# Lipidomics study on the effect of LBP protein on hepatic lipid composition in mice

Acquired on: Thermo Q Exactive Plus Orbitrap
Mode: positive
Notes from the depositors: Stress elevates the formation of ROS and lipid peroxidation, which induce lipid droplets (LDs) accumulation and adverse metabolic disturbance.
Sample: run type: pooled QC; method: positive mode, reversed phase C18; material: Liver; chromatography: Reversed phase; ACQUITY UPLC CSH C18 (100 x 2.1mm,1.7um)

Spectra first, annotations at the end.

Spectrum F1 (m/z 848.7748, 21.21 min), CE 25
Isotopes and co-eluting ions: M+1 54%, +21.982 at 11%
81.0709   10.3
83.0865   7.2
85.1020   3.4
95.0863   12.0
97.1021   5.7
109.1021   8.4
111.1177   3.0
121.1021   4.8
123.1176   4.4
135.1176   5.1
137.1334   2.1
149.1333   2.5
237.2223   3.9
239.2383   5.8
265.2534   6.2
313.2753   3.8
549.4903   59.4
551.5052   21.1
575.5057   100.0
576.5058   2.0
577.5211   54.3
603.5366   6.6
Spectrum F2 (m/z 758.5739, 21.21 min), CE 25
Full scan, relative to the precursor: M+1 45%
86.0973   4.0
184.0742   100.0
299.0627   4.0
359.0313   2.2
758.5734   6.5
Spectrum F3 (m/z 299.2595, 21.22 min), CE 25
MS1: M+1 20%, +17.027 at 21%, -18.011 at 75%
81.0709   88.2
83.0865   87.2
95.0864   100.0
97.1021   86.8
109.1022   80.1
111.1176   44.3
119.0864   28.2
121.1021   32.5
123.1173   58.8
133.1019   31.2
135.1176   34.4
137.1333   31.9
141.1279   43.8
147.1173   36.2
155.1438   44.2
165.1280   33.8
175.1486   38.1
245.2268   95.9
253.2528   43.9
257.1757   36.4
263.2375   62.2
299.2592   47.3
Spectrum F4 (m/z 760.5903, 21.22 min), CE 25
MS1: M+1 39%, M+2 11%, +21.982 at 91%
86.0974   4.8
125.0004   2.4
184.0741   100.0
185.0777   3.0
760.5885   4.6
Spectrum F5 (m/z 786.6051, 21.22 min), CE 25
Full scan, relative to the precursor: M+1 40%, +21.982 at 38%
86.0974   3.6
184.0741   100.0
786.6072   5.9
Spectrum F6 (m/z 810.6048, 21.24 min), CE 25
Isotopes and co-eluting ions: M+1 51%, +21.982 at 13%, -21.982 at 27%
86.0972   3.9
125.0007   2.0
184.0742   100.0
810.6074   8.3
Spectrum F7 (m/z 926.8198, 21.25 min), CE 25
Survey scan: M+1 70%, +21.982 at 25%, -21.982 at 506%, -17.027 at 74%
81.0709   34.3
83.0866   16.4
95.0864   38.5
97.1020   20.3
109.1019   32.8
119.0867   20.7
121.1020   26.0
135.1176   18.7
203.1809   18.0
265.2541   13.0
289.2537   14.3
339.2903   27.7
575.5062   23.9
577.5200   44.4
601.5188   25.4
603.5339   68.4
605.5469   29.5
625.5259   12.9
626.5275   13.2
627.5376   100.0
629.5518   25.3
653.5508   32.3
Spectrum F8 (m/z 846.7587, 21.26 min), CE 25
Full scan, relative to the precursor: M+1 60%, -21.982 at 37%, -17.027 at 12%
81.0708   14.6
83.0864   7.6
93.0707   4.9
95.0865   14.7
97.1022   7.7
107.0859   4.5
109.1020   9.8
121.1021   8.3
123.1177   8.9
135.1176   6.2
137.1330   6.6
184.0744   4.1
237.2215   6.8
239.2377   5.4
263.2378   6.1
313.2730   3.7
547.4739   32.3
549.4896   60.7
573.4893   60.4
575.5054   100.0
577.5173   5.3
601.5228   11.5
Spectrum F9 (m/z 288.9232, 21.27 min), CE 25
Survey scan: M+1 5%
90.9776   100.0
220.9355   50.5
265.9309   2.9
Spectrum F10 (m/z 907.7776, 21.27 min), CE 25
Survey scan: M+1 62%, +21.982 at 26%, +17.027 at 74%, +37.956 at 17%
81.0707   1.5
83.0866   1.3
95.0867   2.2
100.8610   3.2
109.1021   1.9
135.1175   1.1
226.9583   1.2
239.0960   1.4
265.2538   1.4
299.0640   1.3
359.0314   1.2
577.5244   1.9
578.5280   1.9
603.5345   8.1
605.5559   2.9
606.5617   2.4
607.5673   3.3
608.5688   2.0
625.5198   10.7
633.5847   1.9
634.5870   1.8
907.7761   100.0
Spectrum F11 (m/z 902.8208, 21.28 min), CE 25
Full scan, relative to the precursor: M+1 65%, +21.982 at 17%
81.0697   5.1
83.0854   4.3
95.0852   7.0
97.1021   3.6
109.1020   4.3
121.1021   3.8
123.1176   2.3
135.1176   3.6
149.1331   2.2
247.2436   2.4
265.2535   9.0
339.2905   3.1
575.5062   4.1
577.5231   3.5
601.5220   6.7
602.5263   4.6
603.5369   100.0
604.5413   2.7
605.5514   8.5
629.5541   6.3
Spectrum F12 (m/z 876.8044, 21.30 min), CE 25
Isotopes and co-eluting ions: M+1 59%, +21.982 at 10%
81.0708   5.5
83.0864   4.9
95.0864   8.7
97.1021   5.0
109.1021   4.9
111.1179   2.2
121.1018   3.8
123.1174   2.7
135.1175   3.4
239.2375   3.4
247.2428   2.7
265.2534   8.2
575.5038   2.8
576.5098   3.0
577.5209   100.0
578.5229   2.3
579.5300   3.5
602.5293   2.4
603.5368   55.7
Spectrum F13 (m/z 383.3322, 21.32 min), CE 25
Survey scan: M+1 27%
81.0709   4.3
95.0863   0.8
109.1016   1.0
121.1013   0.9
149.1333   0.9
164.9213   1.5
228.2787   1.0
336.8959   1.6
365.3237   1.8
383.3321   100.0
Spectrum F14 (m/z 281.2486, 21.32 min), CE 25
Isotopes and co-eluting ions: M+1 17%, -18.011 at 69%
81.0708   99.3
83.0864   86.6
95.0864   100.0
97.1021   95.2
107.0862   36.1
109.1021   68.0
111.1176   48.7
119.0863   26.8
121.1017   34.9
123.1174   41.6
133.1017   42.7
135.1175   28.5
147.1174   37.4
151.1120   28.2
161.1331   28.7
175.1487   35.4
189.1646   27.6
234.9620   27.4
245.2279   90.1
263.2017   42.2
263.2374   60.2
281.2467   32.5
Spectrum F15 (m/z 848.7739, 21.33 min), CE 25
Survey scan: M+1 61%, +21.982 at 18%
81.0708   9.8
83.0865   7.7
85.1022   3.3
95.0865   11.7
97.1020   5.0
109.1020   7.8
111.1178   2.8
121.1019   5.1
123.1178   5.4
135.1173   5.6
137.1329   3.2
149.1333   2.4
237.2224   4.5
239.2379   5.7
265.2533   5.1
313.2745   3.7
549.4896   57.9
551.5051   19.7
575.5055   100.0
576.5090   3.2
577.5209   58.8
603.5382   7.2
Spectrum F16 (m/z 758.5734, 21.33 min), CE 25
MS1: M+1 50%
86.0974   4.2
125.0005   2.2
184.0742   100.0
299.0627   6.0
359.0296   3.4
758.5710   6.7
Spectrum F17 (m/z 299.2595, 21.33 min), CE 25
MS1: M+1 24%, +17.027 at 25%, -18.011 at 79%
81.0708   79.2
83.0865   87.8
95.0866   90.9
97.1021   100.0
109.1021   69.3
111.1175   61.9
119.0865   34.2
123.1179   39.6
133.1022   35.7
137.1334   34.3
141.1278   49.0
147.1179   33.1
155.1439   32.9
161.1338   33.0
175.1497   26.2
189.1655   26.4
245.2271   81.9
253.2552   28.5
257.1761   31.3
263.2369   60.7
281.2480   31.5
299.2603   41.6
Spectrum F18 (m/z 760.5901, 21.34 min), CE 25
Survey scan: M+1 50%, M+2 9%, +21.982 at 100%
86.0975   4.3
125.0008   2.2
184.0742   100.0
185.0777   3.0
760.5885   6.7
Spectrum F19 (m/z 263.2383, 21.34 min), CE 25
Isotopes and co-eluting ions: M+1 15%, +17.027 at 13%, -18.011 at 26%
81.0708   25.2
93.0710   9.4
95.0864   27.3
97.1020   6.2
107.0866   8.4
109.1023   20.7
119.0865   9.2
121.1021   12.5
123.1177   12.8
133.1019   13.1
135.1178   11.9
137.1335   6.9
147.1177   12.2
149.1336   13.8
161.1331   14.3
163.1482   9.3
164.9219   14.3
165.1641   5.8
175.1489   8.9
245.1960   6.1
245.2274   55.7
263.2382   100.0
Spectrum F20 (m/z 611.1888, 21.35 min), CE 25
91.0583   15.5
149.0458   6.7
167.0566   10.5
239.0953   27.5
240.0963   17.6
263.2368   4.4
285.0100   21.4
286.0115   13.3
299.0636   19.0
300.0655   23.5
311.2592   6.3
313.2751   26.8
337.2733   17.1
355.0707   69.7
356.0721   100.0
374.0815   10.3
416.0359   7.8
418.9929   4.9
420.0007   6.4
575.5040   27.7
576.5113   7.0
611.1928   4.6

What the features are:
F1 (848.7748): triacylglycerol; TG 50:2; C53H98O6; [M+NH4]+.
Assigned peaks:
- 575.5057 C37H67O4+
- 549.4903 C35H65O4+
- 239.2383 C16H31O+
- 135.1176 C10H15+
- 123.1176 C9H15+
- 109.1021 C8H13+
- 97.1021 C7H13+
- 95.0863 C7H11+
- 83.0865 C6H11+
- 81.0709 C6H9+
F2 (758.5739): Level 3: PC 34:2 | C42H80NO8P | [M+H]+. Only the total of carbons and double bonds is known.
Assigned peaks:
- 758.5734 C42H81NO8P+ precursor
- 184.0742 C5H15NO4P+
F3 (299.2595): The ion is C18H35O3+.
Assigned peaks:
- 299.2592 C18H35O3+ precursor
- 155.1438 C10H19O+ (loss of C8H16O2)
- 147.1173 C11H15+ (loss of C7H20O3)
- 141.1279 C9H17O+ (loss of C9H18O2)
- 137.1333 C10H17+ (loss of C8H18O3)
- 135.1176 C10H15+ (loss of C8H20O3)
- 133.1019 C10H13+ (loss of C8H22O3)
- 123.1173 C9H15+ (loss of C9H20O3)
- 119.0864 C9H11+ (loss of C9H24O3)
- 111.1176 C8H15+ (loss of C10H20O3)
- 109.1022 C8H13+ (loss of C10H22O3)
- 97.1021 C7H13+
- 95.0864 C7H11+
- 83.0865 C6H11+
- 81.0709 C6H9+
F4 (760.5903): Level 3: PC 34:1 | C42H82NO8P | [M+H]+. Sum composition; the individual chains are not resolved.
Assigned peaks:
- 760.5885 C42H83NO8P+ precursor
- 184.0741 C5H15NO4P+
- 86.0974 C5H12N+
F5 (786.6051): The ion is C44H85NO8P+. Likely class: Glycerophospholipids.
Assigned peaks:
- 786.6072 C44H85NO8P+ precursor
- 184.0741 C5H15NO4P+
F6 (810.6048): Ion C46H85NO8P+, likely [M+H]+ of C46H84NO8P; structure open. Likely class: Glycerophospholipids.
Assigned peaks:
- 810.6074 C46H85NO8P+ precursor
- 184.0742 C5H15NO4P+
F7 (926.8198): Ion C59H108NO6+, likely [M+NH4]+ of C59H104O6; structure open. Likely class: Glycerolipids.
Assigned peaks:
- 627.5376 C41H71O4+
- 625.5259 C41H69O4+
- 575.5062 C37H67O4+
- 265.2541 C18H33O+
- 203.1809 C15H23+
- 135.1176 C10H15+
- 119.0867 C9H11+
- 109.1019 C8H13+
- 97.1020 C7H13+
- 95.0864 C7H11+
- 83.0866 C6H11+
- 81.0709 C6H9+
F8 (846.7587): Lipid: TG 50:3 (C53H96O6, [M+NH4]+). Only the total of carbons and double bonds is known.
Assigned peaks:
- 601.5228 C39H69O4+
- 137.1330 C10H17+
- 135.1176 C10H15+
- 123.1177 C9H15+
- 109.1020 C8H13+
- 107.0859 C8H11+
- 97.1022 C7H13+
- 95.0865 C7H11+
- 93.0707 C7H9+
- 83.0864 C6H11+
- 81.0708 C6H9+
F9 (288.9232): Unassigned.
F10 (907.7776): Ion C57H104NaO6+, likely [M+Na]+ of C57H104O6; structure open.
Assigned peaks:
- 907.7761 C57H104NaO6+ precursor
- 625.5198 C39H70NaO4+
- 607.5673 C37H76NaO4+
- 605.5559 C39H73O4+
- 577.5244 C37H69O4+
- 265.2538 C18H33O+
- 135.1175 C10H15+
- 109.1021 C8H13+
- 95.0867 C7H11+
- 83.0866 C6H11+
- 81.0707 C6H9+
F11 (902.8208): Lipid: TG 54:3 (C57H104O6, [M+NH4]+). Sum composition; the individual chains are not resolved.
Assigned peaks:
- 629.5541 C41H73O4+
- 601.5220 C39H69O4+
- 575.5062 C37H67O4+
- 109.1020 C8H13+
- 83.0854 C6H11+
- 81.0697 C6H9+
F12 (876.8044): [M+NH4]+ of TG 52:2, C55H102O6 (rule-based lipid annotation).
Assigned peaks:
- 109.1021 C8H13+
- 97.1021 C7H13+
- 95.0864 C7H11+
- 83.0864 C6H11+
- 81.0708 C6H9+
F13 (383.3322): The ion is C27H43O+.
Possible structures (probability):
- 7-Oxocholesterol, CC(C)CCCC(C)C1CCC2C3C(=O)C=C4CC(O)CCC4(C)C3CCC12C as [M+H-H2O]+ (0.18)
- CC(C)CCCC(C)C1CCC2C3C(C=O)=C4C=CCCC4(C)C3CCC12C as [M+H]+ (0.06)
- C=C1C=C2CC(C)CCC2(C)C2CCC3(C)C(C(C)CCC(C)=O)CCC3C12 as [M+H]+ (0.05)
- none of these (0.71)
Assigned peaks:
- 383.3321 C27H43O+ precursor
- 365.3237 C27H41+ (loss of H2O)
- 149.1333 C11H17+
- 109.1016 C8H13+
- 95.0863 C7H11+
- 81.0709 C6H9+
F14 (281.2486): The ion is C18H33O2+. Likely class: Fatty Acyls.
Assigned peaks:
- 281.2467 C18H33O2+ precursor
- 245.2279 C18H29+ (loss of 2 H2O)
- 147.1174 C11H15+ (loss of C7H18O2)
- 135.1175 C10H15+ (loss of C8H18O2)
- 133.1017 C10H13+ (loss of C8H20O2)
- 123.1174 C9H15+ (loss of C9H18O2)
- 119.0863 C9H11+ (loss of C9H22O2)
- 111.1176 C8H15+ (loss of C10H18O2)
- 109.1021 C8H13+ (loss of C10H20O2)
- 107.0862 C8H11+ (loss of C10H22O2)
- 97.1021 C7H13+ (loss of C11H20O2)
- 95.0864 C7H11+ (loss of C11H22O2)
- 83.0864 C6H11+ (loss of C12H22O2)
- 81.0708 C6H9+
F15 (848.7739): Level 3: TG 50:2 | C53H98O6 | [M+NH4]+. Sum composition; the individual chains are not resolved.
Assigned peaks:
- 603.5382 C39H71O4+
- 237.2224 C16H29O+
- 135.1173 C10H15+
- 123.1178 C9H15+
- 109.1020 C8H13+
- 97.1020 C7H13+
- 95.0865 C7H11+
- 83.0865 C6H11+
- 81.0708 C6H9+
F16 (758.5734): Level 3: PC 34:2 | C42H80NO8P | [M+H]+. Sum composition; the individual chains are not resolved.
Assigned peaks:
- 758.5710 C42H81NO8P+ precursor
- 184.0742 C5H15NO4P+
- 86.0974 C5H12N+
F17 (299.2595): Level 3: related to FA 18:2, with +H2O (+18.0106 Da). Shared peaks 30, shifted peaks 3. Ion formula C18H35O3+. Reads as water added: a hydrated form, or a less dehydrated ion of the same compound. The link is tentative.
Assigned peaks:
- 299.2603 C18H35O3+ precursor
- 161.1338 C12H17+ (loss of C6H18O3)
- 155.1439 C10H19O+ (loss of C8H16O2)
- 147.1179 C11H15+ (loss of C7H20O3)
- 141.1278 C9H17O+ (loss of C9H18O2)
- 137.1334 C10H17+ (loss of C8H18O3)
- 133.1022 C10H13+ (loss of C8H22O3)
- 123.1179 C9H15+ (loss of C9H20O3)
- 119.0865 C9H11+ (loss of C9H24O3)
- 111.1175 C8H15+ (loss of C10H20O3)
- 109.1021 C8H13+ (loss of C10H22O3)
- 97.1021 C7H13+
- 95.0866 C7H11+
- 83.0865 C6H11+
- 81.0708 C6H9+
F18 (760.5901): phosphatidylcholine; PC 34:1; C42H82NO8P; [M+H]+. Only the total of carbons and double bonds is known.
Assigned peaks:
- 760.5885 C42H83NO8P+ precursor
- 184.0742 C5H15NO4P+
- 86.0975 C5H12N+
F19 (263.2383): The ion is C18H31O+. Likely class: Fatty Acyls.
Assigned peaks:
- 263.2382 C18H31O+ precursor
- 245.2274 C18H29+ (loss of H2O)
- 175.1489 C13H19+ (loss of C5H12O)
- 161.1331 C12H17+ (loss of C6H14O)
- 149.1336 C11H17+ (loss of C7H14O)
- 147.1177 C11H15+ (loss of C7H16O)
- 137.1335 C10H17+ (loss of C8H14O)
- 135.1178 C10H15+ (loss of C8H16O)
- 133.1019 C10H13+ (loss of C8H18O)
- 123.1177 C9H15+ (loss of C9H16O)
- 119.0865 C9H11+ (loss of C9H20O)
- 109.1023 C8H13+ (loss of C10H18O)
- 107.0866 C8H11+ (loss of C10H20O)
- 97.1020 C7H13+ (loss of C11H18O)
- 95.0864 C7H11+ (loss of C11H20O)
- 93.0710 C7H9+ (loss of C11H22O)
- 81.0708 C6H9+ (loss of C12H22O)
F20 (611.1888): Unknown.
